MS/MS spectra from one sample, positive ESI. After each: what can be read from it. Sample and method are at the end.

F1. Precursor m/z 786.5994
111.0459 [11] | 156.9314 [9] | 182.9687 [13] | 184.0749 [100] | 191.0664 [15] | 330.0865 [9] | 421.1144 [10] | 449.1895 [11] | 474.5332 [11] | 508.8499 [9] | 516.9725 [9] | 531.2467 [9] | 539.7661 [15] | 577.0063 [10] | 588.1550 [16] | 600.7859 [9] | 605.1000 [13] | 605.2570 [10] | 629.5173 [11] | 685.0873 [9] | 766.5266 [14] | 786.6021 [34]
Lipid: PC 36:2 (C44H84NO8P, [M+H]+). Retention 6.4 min.
Assigned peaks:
- 786.6021: precursor
- 184.0749: C5H15NO4P+

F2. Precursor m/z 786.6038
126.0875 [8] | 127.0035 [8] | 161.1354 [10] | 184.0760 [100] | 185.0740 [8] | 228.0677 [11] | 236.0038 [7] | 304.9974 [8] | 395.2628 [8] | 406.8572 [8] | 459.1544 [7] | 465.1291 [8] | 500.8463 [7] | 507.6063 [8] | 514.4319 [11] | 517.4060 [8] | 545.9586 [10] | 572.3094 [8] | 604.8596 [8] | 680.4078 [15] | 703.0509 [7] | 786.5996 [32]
[M+H]+ of PC 36:2, C44H84NO8P (rule-based lipid annotation). Sum composition; the individual chains are not resolved. Retention 6.6 min.
Assigned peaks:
- 786.5996: precursor
- 517.4060: C29H58O5P+
- 228.0677: C13H10NO3+
- 184.0760: C12H10NO+
- 127.0035: C5H3O4+

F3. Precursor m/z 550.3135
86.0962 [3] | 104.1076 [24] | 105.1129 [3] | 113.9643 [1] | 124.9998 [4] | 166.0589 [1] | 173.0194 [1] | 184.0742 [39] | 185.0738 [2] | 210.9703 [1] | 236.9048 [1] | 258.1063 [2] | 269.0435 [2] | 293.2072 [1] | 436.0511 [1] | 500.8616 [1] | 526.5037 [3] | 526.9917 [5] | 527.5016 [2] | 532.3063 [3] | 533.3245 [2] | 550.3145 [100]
The ion is C26H49NO9P+. Class: Glycerophospholipids. Confidence 1.00. Retention 6.6 min.
Assigned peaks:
- 550.3145: precursor
- 532.3063: C26H47NO8P+
- 269.0435: C8H14O8P+
- 184.0742: C5H15NO4P+
- 124.9998: C2H6O4P+
- 104.1076: C5H14NO+
- 86.0962: C5H12N+

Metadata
Organism or sample type: Mus musculus
MS platform: maXis 4G
Study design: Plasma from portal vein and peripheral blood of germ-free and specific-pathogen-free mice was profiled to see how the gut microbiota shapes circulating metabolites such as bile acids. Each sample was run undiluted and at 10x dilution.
Setting: specific-pathogen-free
Material: portal vein blood plasma
Dose: undiluted
Extract: methanol
Study: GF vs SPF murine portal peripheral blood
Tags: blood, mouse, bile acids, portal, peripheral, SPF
